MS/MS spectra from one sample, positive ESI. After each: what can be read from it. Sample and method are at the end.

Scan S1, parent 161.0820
79.030 (18) = C4H3N2+ (C4H6N2 lost), 80.051 (3), 92.051 (8), 93.045 (52) = C5H5N2+ (C3H4N2 lost), 94.042 (1)
94.049 (2), 94.054 (2), 95.062 (16), 96.046 (18), 103.056 (1)
105.034 (6), 105.046 (2), 105.071 (2), 107.062 (5), 108.056 (7) = C5H6N3+ (C3H3N lost)
110.062 (3), 111.056 (8), 113.024 (1), 119.061 (19) = C7H7N2+ (CH2N2 lost), 120.056 (93) = C6H6N3+ (C2H3N lost)
121.065 (20), 122.068 (1), 131.051 (4), 134.071 (17) = C7H8N3+ (HCN lost), 136.052 (4)
138.067 (1), 144.057 (1), 161.082 (100) = C8H9N4+ precursor
Assignment: The ion is C8H9N4+. Confidence 0.97. RT = 0.2 min

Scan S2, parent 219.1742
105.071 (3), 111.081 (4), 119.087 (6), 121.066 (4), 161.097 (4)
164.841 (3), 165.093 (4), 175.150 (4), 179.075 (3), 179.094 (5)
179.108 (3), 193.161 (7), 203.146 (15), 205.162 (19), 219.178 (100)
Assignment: Unknown. RT = 0.2 min

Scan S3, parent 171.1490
83.050 (1), 83.086 (12) = C6H11+ (C3H8N2O lost), 87.056 (7) = C3H7N2O+ (C6H12 lost), 89.071 (63) = C3H9N2O+ (C6H10 lost), 90.070 (1)
90.075 (2), 93.071 (1), 95.087 (1), 97.066 (1), 97.102 (1)
99.080 (1), 107.086 (1), 109.102 (1), 111.044 (9), 111.081 (1)
115.051 (6), 139.039 (14), 153.092 (1), 156.039 (1), 171.149 (100) = C9H19N2O+ precursor
Assignment: Likely formula C9H18N2O ([M+H]+, ion C9H19N2O+). Confidence 0.90. RT = 0.2 min.
Possible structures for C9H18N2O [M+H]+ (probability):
  3-Cyclohexyl-1,1-dimethylurea, CN(C)C(=O)NC1CCCCC1, p=0.25
  1-Cyclohexyl-3-ethylurea, CCNC(=O)NC1CCCCC1, p=0.05
  something else, p=0.70

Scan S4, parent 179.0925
95.061 (24) = C5H7N2+ (C3H4N2O lost), 96.056 (1), 96.064 (2), 110.071 (2), 119.049 (2)
120.056 (3), 135.080 (1), 137.082 (100) = C6H9N4+ (C2H2O lost), 138.086 (6), 147.044 (4)
161.082 (3), 179.093 (16) = C8H11N4O+ precursor
Assignment: The ion is C8H11N4O+. Confidence 1.00. RT = 0.2 min

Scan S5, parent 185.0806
81.071 (3), 82.089 (2), 83.087 (7), 88.022 (18), 94.054 (3)
95.087 (3), 97.103 (3), 99.045 (2), 107.087 (3), 110.037 (4)
111.046 (3), 125.024 (3), 125.060 (41) = C7H9O2+ (C2H4O2 lost), 125.098 (2), 127.040 (3)
141.056 (3), 153.019 (3), 153.055 (100) = C8H9O3+ (CH4O lost), 154.062 (32) = C8H10O3+•, 155.036 (12)
157.052 (10), 167.109 (2), 169.051 (4), 170.057 (77) = C8H10O4+•, 171.063 (9)
185.081 (37) = C9H13O4+ precursor
Assignment: Likely formula C9H12O4 ([M+H]+, ion C9H13O4+). Class: Phenols. Confidence 0.99. RT = 0.3 min

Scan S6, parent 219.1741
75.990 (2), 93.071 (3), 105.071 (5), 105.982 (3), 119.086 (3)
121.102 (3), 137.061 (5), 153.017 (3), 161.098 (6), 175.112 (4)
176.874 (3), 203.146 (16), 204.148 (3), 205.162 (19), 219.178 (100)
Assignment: No confident match or formula. RT = 0.3 min

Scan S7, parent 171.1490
83.050 (1), 83.086 (12) = C6H11+ (C3H8N2O lost), 87.056 (8) = C3H7N2O+ (C6H12 lost), 89.071 (68) = C3H9N2O+ (C6H10 lost), 90.075 (3)
93.071 (1), 95.050 (1), 97.066 (1), 97.102 (1), 99.045 (1)
107.087 (1), 109.066 (1), 111.044 (8), 115.051 (3), 125.097 (1)
136.069 (1), 139.039 (14), 155.035 (1), 156.039 (1), 171.149 (100) = C9H19N2O+ precursor
Assignment: Likely formula C9H18N2O ([M+H]+, ion C9H19N2O+). Confidence 0.90. RT = 0.3 min.
Possible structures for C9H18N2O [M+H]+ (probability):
  3-Cyclohexyl-1,1-dimethylurea, CN(C)C(=O)NC1CCCCC1, p=0.25
  1-Cyclohexyl-3-ethylurea, CCNC(=O)NC1CCCCC1, p=0.05
  something else, p=0.70

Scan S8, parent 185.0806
81.071 (3), 83.087 (13), 88.022 (29), 97.066 (3), 97.102 (5)
101.061 (3), 110.037 (3), 125.025 (2), 125.061 (32), 125.098 (3)
126.064 (3), 127.040 (5), 139.040 (4), 153.020 (4), 153.054 (93) = C8H9O3+ (CH4O lost)
154.062 (22) = C8H10O3+•, 155.036 (14), 157.051 (5), 169.052 (10), 170.057 (100) = C8H10O4+•
171.063 (14), 185.083 (33)
Assignment: Likely formula C9H12O4 ([M+H]+, ion C9H13O4+). Confidence 0.98. RT = 0.3 min

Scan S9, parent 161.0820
78.035 (1), 79.030 (11) = C4H3N2+ (C4H6N2 lost), 80.051 (3), 81.046 (2), 92.050 (7) = C6H6N+ (C2H3N3 lost)
93.045 (50) = C5H5N2+ (C3H4N2 lost), 94.041 (3), 94.049 (2), 94.054 (2), 95.061 (15) = C5H7N2+ (C3H2N2 lost)
96.045 (20), 96.065 (2), 105.035 (2), 105.046 (2), 107.061 (5) = C6H7N2+ (C2H2N2 lost)
108.056 (5) = C5H6N3+ (C3H3N lost), 110.062 (3), 111.057 (7), 119.060 (17) = C7H7N2+ (CH2N2 lost), 120.056 (78) = C6H6N3+ (C2H3N lost)
121.064 (22) = C6H7N3+•, 122.068 (1), 134.071 (17) = C7H8N3+ (HCN lost), 135.075 (1), 136.051 (3)
144.057 (2), 146.060 (2), 161.082 (100) = C8H9N4+ precursor
Assignment: The ion is C8H9N4+. Confidence 0.97. RT = 0.4 min

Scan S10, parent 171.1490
81.071 (2), 83.051 (1), 83.086 (12) = C6H11+ (C3H8N2O lost), 87.052 (1), 87.057 (5)
89.071 (74) = C3H9N2O+ (C6H10 lost), 90.076 (2), 93.071 (2), 95.087 (1), 97.066 (1)
97.102 (2), 107.087 (1), 109.103 (1), 111.044 (6), 113.099 (1)
115.052 (4), 125.098 (2), 135.118 (1), 139.041 (11), 145.103 (1)
171.149 (100) = C9H19N2O+ precursor
Assignment: Likely formula C9H18N2O ([M+H]+, ion C9H19N2O+). Confidence 0.91. RT = 0.4 min.
Possible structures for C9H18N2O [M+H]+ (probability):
  3-Cyclohexyl-1,1-dimethylurea, CN(C)C(=O)NC1CCCCC1, p=0.25
  1-Cyclohexyl-3-ethylurea, CCNC(=O)NC1CCCCC1, p=0.05
  something else, p=0.70

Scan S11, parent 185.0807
83.087 (15), 87.056 (3), 88.022 (23), 97.102 (5) = C7H13+ (C2O4 lost), 107.087 (5)
110.037 (4), 121.103 (4), 125.025 (2), 125.060 (29) = C7H9O2+ (C2H4O2 lost), 127.040 (3)
129.055 (2), 139.040 (4), 153.021 (4), 153.055 (68) = C8H9O3+ (CH4O lost), 154.063 (19) = C8H10O3+•
155.036 (13), 157.052 (5), 169.051 (5), 170.057 (100) = C8H10O4+•, 171.063 (15)
183.196 (2), 185.083 (21)
Assignment: Likely formula C9H12O4 ([M+H]+, ion C9H13O4+). Class: Phenols. Confidence 0.98. RT = 0.4 min

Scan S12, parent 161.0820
79.030 (10) = C4H3N2+ (C4H6N2 lost), 80.051 (3), 81.046 (1), 92.051 (7), 93.045 (49) = C5H5N2+ (C3H4N2 lost)
94.042 (3), 94.049 (3), 94.054 (3), 95.061 (14) = C5H7N2+ (C3H2N2 lost), 96.045 (19)
97.049 (1), 105.035 (3), 105.046 (2), 105.071 (1), 107.061 (4) = C6H7N2+ (C2H2N2 lost)
108.056 (7) = C5H6N3+ (C3H3N lost), 110.062 (2), 111.056 (8), 112.060 (1), 119.061 (17) = C7H7N2+ (CH2N2 lost)
120.056 (76) = C6H6N3+ (C2H3N lost), 121.064 (21) = C6H7N3+•, 122.068 (1), 131.050 (2), 134.071 (14) = C7H8N3+ (HCN lost)
136.051 (4), 144.057 (2), 161.082 (100) = C8H9N4+ precursor
Assignment: The ion is C8H9N4+. Confidence 0.97. RT = 0.4 min

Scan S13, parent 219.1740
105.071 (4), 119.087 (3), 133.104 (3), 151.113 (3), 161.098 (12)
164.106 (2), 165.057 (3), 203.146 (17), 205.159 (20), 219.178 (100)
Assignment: Not annotated. RT = 0.5 min

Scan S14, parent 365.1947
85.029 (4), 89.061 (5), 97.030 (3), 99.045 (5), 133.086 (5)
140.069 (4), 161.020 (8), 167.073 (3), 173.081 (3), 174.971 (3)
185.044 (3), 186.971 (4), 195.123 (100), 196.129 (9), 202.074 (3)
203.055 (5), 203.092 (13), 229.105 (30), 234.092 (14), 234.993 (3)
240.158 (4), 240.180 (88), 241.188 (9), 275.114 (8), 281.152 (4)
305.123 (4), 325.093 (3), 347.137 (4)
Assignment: Not annotated. RT = 0.5 min

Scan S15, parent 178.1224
85.030 (3), 86.061 (2), 91.055 (50) = C7H7+ (C4H9NO lost), 92.058 (5), 95.050 (2)
97.029 (2), 98.985 (2), 99.045 (2), 105.071 (3), 109.066 (3)
113.964 (3), 119.049 (38) = C8H7O+ (C3H9N lost), 120.054 (3), 121.066 (3), 125.037 (2)
131.974 (4), 133.066 (3), 137.060 (6), 147.046 (10), 151.077 (3)
153.052 (2), 155.974 (5), 161.059 (4), 162.093 (7), 172.955 (3)
173.014 (2), 174.985 (7), 178.122 (100) = C11H16NO+ precursor
Assignment: The ion is C11H16NO+. Confidence 1.00. RT = 0.6 min

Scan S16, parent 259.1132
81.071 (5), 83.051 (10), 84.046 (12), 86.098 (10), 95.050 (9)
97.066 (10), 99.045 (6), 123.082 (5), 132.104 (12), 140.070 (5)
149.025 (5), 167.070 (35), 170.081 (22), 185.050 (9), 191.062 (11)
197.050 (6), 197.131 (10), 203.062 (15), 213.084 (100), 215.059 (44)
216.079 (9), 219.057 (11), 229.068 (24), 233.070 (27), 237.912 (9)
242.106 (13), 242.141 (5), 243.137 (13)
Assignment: No annotation. RT = 0.7 min

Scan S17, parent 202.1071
85.029 (5) = C4H5O2+ (C5H11NO2 lost), 86.060 (76) = C4H8NO+ (C5H8O3 lost), 87.045 (12), 95.087 (5), 97.065 (11) = C6H9O+ (C3H7NO3 lost)
98.060 (19) = C5H8NO+ (C4H8O3 lost), 99.044 (100) = C5H7O2+ (C4H9NO2 lost), 100.049 (7), 104.071 (26) = C4H10NO2+ (C5H6O2 lost), 109.065 (34) = C7H9O+ (C2H7NO3 lost)
113.096 (11) = C7H13O+ (C2H3NO3 lost), 121.065 (8) = C8H9O+ (CH7NO3 lost), 125.060 (10) = C7H9O2+ (C2H7NO2 lost), 125.096 (9) = C8H13O+ (CH3NO3 lost), 127.077 (14)
138.091 (9) = C8H12NO+ (CH2O2 + H2O lost), 139.075 (8) = C8H11O2+ (CH5NO2 lost), 143.070 (7) = C7H11O3+ (C2H5NO lost), 149.062 (9), 155.107 (21)
156.140 (10), 166.088 (21), 167.070 (15) = C9H11O3+ (H2O + NH3 lost), 167.109 (6), 184.097 (46) = C9H14NO3+ (H2O lost)
185.083 (10), 185.102 (7), 202.110 (8)
Assignment: The ion is C9H16NO4+. Confidence 1.00. RT = 0.8 min

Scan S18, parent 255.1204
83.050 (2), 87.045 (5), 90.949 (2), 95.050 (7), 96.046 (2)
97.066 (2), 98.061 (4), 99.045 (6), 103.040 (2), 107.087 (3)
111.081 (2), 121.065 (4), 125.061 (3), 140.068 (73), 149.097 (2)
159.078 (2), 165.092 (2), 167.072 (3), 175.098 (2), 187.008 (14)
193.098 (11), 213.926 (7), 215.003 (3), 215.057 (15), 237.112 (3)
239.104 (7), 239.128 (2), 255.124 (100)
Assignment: Unknown. RT = 0.8 min

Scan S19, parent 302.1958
81.070 (1), 91.055 (28) = C7H7+, 92.058 (1), 102.092 (28), 123.044 (2)
123.117 (8) = C9H15+ (C6H13NO5 lost), 139.039 (1), 141.054 (3), 151.039 (6) = C8H7O3+ (C7H21NO2 lost), 152.107 (100) = C9H14NO+ (C6H14O4 lost)
153.111 (6), 189.043 (2), 302.196 (22) = C15H28NO5+ precursor
Assignment: Tentative composition C15H28NO5+. Confidence 0.64. RT = 0.9 min

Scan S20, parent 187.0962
79.055 (5) = C6H7+ (C3H8O4 lost), 81.070 (60) = C6H9+ (C3H6O4 lost), 82.074 (5), 88.022 (7), 90.948 (4)
95.086 (17) = C7H11+ (C2H4O4 lost), 97.065 (10) = C6H9O+ (C3H6O3 lost), 99.044 (6) = C5H7O2+ (C4H8O2 lost), 99.081 (46) = C6H11O+ (C3H4O3 lost), 100.084 (4)
105.071 (4), 105.935 (4), 109.065 (37) = C7H9O+ (C2H6O3 lost), 111.044 (6) = C6H7O2+ (C3H8O2 lost), 119.975 (5)
123.081 (32) = C8H11O+ (CH2O2 + H2O lost), 123.945 (5), 126.093 (5), 127.075 (39) = C7H11O2+ (C2H4O2 lost), 128.951 (5)
141.091 (100) = C8H13O2+ (CH2O2 lost), 142.094 (10), 146.961 (4), 151.075 (15) = C9H11O2+ (2 H2O lost), 163.940 (9)
169.086 (30) = C9H13O3+ (H2O lost), 181.953 (7), 187.097 (4) = C9H15O4+ precursor
Assignment: The ion is C9H15O4+. Confidence 1.00. RT = 0.9 min

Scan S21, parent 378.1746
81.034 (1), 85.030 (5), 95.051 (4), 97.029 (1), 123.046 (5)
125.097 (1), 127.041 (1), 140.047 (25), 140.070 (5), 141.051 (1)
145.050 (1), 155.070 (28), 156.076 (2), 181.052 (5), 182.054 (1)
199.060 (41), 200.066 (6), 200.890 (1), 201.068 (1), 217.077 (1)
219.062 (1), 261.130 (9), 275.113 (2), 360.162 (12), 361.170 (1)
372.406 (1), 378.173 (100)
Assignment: No annotation. RT = 1.0 min

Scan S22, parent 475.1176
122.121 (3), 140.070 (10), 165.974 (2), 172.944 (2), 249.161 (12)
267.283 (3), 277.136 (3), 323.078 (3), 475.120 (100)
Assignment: Unknown. RT = 1.0 min

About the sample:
Listed for the study as a whole: Homo sapiens, environmental samples
Mass spectrometer: Orbitrap (Q-Exactive)
Preparation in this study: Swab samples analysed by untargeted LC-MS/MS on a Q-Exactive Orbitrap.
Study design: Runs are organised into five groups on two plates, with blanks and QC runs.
Sample: material: swab
MassIVE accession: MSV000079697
